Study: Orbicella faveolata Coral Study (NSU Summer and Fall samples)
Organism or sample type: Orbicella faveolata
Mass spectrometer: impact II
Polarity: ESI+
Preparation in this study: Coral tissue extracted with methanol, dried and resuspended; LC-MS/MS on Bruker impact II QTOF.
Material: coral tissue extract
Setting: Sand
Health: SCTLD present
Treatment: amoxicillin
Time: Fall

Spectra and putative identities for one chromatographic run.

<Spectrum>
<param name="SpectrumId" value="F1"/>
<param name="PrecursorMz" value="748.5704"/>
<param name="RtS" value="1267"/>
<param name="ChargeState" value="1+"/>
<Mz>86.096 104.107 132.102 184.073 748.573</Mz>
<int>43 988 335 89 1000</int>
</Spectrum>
Best ion formula, uncertain: C44H78NO8+.
Assigned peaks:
- 748.573 C44H78NO8+ (precursor)
- 132.102 C6H14NO2+
- 104.107 C5H14NO+
- 86.096 C5H12N+

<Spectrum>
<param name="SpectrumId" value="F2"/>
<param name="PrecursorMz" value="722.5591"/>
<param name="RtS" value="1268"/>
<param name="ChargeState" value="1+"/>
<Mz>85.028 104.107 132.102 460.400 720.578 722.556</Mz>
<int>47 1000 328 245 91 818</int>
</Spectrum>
Ion C42H76NO8+, likely [M+H]+ of C42H75NO8; structure open. Likely class: Glycerolipids.
Assigned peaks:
- 722.556 C42H76NO8+ (precursor)
- 460.400 C26H54NO5+
- 132.102 C6H14NO2+
- 104.107 C5H14NO+
- 85.028 C4H5O2+

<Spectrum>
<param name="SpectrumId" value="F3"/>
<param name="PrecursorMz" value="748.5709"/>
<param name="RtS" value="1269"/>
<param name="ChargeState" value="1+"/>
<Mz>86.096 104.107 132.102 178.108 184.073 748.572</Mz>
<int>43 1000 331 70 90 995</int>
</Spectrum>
Best ion formula, uncertain: C44H78NO8+.
Assigned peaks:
- 748.572 C44H78NO8+ (precursor)
- 178.108 C7H16NO4+
- 132.102 C6H14NO2+
- 104.107 C5H14NO+
- 86.096 C5H12N+

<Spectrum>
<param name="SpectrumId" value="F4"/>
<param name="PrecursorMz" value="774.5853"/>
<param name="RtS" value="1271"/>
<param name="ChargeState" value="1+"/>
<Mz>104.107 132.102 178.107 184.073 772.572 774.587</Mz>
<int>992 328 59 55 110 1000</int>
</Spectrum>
Best ion formula, uncertain: C46H80NO8+.
Assigned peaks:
- 774.587 C46H80NO8+ (precursor)
- 178.107 C7H16NO4+
- 132.102 C6H14NO2+
- 104.107 C5H14NO+

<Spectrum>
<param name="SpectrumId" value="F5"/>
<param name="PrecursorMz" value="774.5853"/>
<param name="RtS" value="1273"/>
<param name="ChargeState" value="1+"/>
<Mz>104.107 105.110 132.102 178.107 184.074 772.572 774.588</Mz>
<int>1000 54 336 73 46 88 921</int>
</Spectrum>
Best ion formula, uncertain: C46H80NO8+.
Assigned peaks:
- 774.588 C46H80NO8+ (precursor)
- 178.107 C7H16NO4+
- 132.102 C6H14NO2+
- 104.107 C5H14NO+

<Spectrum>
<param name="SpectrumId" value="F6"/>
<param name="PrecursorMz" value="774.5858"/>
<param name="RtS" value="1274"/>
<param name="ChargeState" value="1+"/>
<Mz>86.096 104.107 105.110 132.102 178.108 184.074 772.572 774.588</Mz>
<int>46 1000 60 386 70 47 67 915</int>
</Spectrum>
Best ion formula, uncertain: C46H80NO8+.
Assigned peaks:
- 774.588 C46H80NO8+ (precursor)
- 178.108 C7H16NO4+
- 132.102 C6H14NO2+
- 104.107 C5H14NO+
- 86.096 C5H12N+

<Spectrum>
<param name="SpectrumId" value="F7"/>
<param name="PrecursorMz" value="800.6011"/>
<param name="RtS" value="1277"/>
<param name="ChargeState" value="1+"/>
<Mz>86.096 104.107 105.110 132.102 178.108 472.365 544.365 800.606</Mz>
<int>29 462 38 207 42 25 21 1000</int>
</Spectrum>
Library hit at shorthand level: DGCC 16:0_22:6 | C48H81NO8 | [M+H]+. (DGCC betaine lipid).
Assigned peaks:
- 800.606 C48H82NO8+ (precursor)
- 178.108 C7H16NO4+
- 132.102 C6H14NO2+
- 104.107 C5H14NO+

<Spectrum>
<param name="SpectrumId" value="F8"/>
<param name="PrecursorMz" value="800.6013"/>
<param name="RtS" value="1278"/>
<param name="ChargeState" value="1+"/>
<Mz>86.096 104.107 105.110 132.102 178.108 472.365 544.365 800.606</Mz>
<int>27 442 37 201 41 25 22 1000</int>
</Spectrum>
[M+H]+ of DGCC 16:0_22:6, C48H81NO8; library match, given at the level the spectrum supports. Class: DGCC betaine lipid.
Assigned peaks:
- 800.606 C48H82NO8+ (precursor)
- 178.108 C7H16NO4+
- 132.102 C6H14NO2+
- 104.107 C5H14NO+

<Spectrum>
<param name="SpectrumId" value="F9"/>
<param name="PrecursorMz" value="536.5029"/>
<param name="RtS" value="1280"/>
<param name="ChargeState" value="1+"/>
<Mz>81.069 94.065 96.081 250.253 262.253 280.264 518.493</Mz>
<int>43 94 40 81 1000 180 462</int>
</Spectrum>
Ion C34H66NO3+, likely [M+H]+ of C34H65NO3; structure open.
Assigned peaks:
- 518.493 C34H64NO2+ loss of H2O
- 262.253 C18H32N+
- 250.253 C17H32N+
- 96.081 C6H10N+
- 94.065 C6H8N+
- 81.069 C6H9+

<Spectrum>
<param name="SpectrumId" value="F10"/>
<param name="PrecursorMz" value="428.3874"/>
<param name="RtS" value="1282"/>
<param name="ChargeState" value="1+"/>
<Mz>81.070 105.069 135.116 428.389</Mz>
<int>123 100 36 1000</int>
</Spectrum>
The ion is C29H50NO+.
Assigned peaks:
- 428.389 C29H50NO+ (precursor)
- 135.116 C10H15+
- 105.069 C8H9+
- 81.070 C6H9+

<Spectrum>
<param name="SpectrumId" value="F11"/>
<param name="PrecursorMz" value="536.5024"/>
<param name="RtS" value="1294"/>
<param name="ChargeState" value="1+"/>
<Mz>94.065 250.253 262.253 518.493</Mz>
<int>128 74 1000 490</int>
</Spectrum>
Ion C34H66NO3+, likely [M+H]+ of C34H65NO3; structure open.
Assigned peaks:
- 518.493 C34H64NO2+ loss of H2O
- 262.253 C18H32N+
- 250.253 C17H32N+
- 94.065 C6H8N+

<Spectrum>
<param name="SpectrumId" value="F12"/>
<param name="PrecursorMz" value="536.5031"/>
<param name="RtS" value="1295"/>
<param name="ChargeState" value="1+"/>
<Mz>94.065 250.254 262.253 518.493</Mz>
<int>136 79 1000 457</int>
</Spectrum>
Ion C34H66NO3+, likely [M+H]+ of C34H65NO3; structure open.
Assigned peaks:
- 518.493 C34H64NO2+ loss of H2O
- 262.253 C18H32N+
- 94.065 C6H8N+

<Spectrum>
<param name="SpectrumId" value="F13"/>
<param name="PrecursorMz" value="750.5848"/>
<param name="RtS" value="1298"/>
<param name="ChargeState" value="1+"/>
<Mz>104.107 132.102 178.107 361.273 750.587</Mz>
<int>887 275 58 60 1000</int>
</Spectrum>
The ion is C44H80NO8+.
Assigned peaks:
- 750.587 C44H80NO8+ (precursor)
- 361.273 C23H37O3+
- 178.107 C7H16NO4+
- 132.102 C6H14NO2+
- 104.107 C5H14NO+

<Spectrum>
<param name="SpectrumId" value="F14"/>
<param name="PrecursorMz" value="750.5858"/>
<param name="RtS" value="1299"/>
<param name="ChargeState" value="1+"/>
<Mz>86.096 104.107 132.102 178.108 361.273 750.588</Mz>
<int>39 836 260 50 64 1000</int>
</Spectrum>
The ion is C44H80NO8+. Likely class: Glycerolipids.
Assigned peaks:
- 750.588 C44H80NO8+ (precursor)
- 361.273 C23H37O3+
- 178.108 C7H16NO4+
- 132.102 C6H14NO2+
- 104.107 C5H14NO+
- 86.096 C5H12N+

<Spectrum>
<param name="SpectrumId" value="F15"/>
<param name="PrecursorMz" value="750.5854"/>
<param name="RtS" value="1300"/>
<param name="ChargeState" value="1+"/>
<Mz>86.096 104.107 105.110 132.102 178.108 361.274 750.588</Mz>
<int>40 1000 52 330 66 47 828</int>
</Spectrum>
The ion is C44H80NO8+. Likely class: Glycerolipids.
Assigned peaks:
- 750.588 C44H80NO8+ (precursor)
- 132.102 C6H14NO2+
- 104.107 C5H14NO+
- 86.096 C5H12N+

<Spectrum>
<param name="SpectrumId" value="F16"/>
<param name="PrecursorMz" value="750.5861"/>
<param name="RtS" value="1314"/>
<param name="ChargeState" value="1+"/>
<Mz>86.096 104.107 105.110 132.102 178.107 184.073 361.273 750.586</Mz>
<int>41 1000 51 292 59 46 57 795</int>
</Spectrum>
The ion is C44H80NO8+. Likely class: Glycerolipids.
Assigned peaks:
- 750.586 C44H80NO8+ (precursor)
- 361.273 C23H37O3+
- 178.107 C7H16NO4+
- 132.102 C6H14NO2+
- 104.107 C5H14NO+
- 86.096 C5H12N+

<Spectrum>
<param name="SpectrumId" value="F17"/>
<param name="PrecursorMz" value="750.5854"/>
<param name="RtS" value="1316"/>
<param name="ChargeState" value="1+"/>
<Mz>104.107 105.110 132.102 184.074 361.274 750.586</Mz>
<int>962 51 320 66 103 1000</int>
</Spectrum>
The ion is C44H80NO8+. Likely class: Glycerolipids.
Assigned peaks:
- 750.586 C44H80NO8+ (precursor)
- 361.274 C23H37O3+
- 132.102 C6H14NO2+
- 104.107 C5H14NO+

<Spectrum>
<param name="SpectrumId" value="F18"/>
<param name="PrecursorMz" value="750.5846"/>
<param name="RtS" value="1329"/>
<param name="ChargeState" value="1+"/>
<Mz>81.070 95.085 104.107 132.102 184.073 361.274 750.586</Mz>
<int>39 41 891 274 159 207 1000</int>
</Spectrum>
The ion is C44H80NO8+. Likely class: Glycerolipids.
Assigned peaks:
- 750.586 C44H80NO8+ (precursor)
- 361.274 C23H37O3+
- 132.102 C6H14NO2+
- 104.107 C5H14NO+
- 95.085 C7H11+
- 81.070 C6H9+

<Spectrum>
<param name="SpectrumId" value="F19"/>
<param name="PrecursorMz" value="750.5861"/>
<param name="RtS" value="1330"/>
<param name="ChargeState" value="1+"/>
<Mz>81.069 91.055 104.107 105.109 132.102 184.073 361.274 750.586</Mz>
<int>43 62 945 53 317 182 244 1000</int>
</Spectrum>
The ion is C44H80NO8+. Likely class: Glycerolipids.
Assigned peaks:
- 750.586 C44H80NO8+ (precursor)
- 361.274 C23H37O3+
- 132.102 C6H14NO2+
- 104.107 C5H14NO+
- 91.055 C7H7+
- 81.069 C6H9+

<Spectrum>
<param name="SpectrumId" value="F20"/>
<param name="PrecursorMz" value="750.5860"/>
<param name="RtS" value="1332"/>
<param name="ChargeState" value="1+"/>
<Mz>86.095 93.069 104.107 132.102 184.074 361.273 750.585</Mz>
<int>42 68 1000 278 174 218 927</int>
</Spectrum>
The ion is C44H80NO8+. Likely class: Glycerolipids.
Assigned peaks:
- 750.585 C44H80NO8+ (precursor)
- 361.273 C23H37O3+
- 132.102 C6H14NO2+
- 104.107 C5H14NO+
- 93.069 C7H9+
- 86.095 C5H12N+

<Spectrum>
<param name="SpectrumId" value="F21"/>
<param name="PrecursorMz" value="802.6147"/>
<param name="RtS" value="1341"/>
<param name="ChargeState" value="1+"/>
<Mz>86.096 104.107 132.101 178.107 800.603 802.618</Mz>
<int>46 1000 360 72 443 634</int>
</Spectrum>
Ion C48H84NO8+, likely [M+H]+ of C48H83NO8; structure open. Likely class: Glycerolipids.
Assigned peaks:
- 802.618 C48H84NO8+ (precursor)
- 178.107 C7H16NO4+
- 132.101 C6H14NO2+
- 104.107 C5H14NO+
- 86.096 C5H12N+

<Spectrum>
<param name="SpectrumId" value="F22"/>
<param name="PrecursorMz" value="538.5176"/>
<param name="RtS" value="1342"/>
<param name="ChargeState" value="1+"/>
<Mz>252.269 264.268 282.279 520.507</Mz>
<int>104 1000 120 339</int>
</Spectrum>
Cer 18:1;O2/16:0, C34H67NO3, [M+H]+; ceramide by its class-specific fragments.
Assigned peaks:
- 520.507 C34H66NO2+ loss of H2O
- 282.279 C18H36NO+
- 264.268 C18H34N+
- 252.269 C17H34N+

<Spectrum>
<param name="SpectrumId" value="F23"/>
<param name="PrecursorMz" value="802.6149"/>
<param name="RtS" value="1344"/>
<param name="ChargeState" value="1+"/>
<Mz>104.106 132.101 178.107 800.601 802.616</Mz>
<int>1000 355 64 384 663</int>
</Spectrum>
Ion C48H84NO8+, likely [M+H]+ of C48H83NO8; structure open. Likely class: Glycerolipids.
Assigned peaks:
- 802.616 C48H84NO8+ (precursor)
- 178.107 C7H16NO4+
- 132.101 C6H14NO2+
- 104.106 C5H14NO+

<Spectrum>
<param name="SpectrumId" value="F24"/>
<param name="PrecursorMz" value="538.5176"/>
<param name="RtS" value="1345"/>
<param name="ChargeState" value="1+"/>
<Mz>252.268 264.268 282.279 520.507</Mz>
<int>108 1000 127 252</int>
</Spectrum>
Cer 18:1;O2/16:0, C34H67NO3, [M+H]+; ceramide by its class-specific fragments.
Assigned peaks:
- 520.507 C34H66NO2+ loss of H2O
- 282.279 C18H36NO+
- 264.268 C18H34N+
- 252.268 C17H34N+

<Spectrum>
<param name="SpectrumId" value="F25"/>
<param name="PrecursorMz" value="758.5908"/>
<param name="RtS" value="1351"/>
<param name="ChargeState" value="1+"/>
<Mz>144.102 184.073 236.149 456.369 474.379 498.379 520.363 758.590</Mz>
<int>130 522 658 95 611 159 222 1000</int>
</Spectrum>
DGTS 36:5, C46H79NO7, [M+H]+; DGTS or DGTA betaine lipid by its class-specific fragments.
Assigned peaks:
- 758.590 C46H80NO7+ (precursor)
- 520.363 C30H50NO6+
- 498.379 C28H52NO6+
- 474.379 C26H52NO6+
- 456.369 C26H50NO5+
- 236.149 C10H22NO5+
- 144.102 C7H14NO2+

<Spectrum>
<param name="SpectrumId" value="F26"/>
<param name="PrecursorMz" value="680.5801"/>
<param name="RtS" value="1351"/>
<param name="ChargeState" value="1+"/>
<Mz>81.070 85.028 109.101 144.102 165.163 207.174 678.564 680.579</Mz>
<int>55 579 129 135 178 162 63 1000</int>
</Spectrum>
Precursor ion composition C41H78NO6+; no structure assigned.
Assigned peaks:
- 680.579 C41H78NO6+ (precursor)
- 207.174 C14H23O+
- 165.163 C12H21+
- 109.101 C8H13+
- 85.028 C4H5O2+
- 81.070 C6H9+

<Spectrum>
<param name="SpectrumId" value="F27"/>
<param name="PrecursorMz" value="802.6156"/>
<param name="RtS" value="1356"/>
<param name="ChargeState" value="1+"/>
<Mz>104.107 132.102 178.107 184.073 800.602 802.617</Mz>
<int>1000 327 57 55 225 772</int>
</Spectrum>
Ion C48H84NO8+, likely [M+H]+ of C48H83NO8; structure open. Likely class: Glycerolipids.
Assigned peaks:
- 802.617 C48H84NO8+ (precursor)
- 178.107 C7H16NO4+
- 132.102 C6H14NO2+
- 104.107 C5H14NO+

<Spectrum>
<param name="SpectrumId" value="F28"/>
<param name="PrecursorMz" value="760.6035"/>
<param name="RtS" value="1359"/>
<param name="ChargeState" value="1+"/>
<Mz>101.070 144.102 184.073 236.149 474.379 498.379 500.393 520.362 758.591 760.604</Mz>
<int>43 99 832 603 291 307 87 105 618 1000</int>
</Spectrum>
DGTS or DGTA betaine lipid; DGTS 36:4; C46H81NO7; [M+H]+.
Assigned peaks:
- 760.604 C46H82NO7+ (precursor)
- 520.362 C30H50NO6+
- 500.393 C28H54NO6+
- 498.379 C28H52NO6+
- 474.379 C26H52NO6+
- 236.149 C10H22NO5+
- 144.102 C7H14NO2+

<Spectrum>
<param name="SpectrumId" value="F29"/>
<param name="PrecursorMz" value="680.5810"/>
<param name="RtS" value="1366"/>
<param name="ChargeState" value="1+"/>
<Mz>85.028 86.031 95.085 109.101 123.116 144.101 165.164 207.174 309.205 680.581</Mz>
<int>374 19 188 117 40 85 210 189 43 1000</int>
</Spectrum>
Precursor ion composition C41H78NO6+; no structure assigned.
Assigned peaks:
- 680.581 C41H78NO6+ (precursor)
- 309.205 C18H29O4+
- 207.174 C14H23O+
- 165.164 C12H21+
- 123.116 C9H15+
- 109.101 C8H13+
- 95.085 C7H11+
- 85.028 C4H5O2+

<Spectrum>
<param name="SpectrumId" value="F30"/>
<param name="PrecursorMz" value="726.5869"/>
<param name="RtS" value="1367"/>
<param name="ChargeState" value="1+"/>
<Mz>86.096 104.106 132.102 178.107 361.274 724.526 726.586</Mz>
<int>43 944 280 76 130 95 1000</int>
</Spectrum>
Ion C42H80NO8+, likely [M+H]+ of C42H79NO8; structure open. Likely class: Glycerolipids.
Assigned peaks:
- 726.586 C42H80NO8+ (precursor)
- 361.274 C23H37O3+
- 178.107 C7H16NO4+
- 132.102 C6H14NO2+
- 104.106 C5H14NO+
- 86.096 C5H12N+
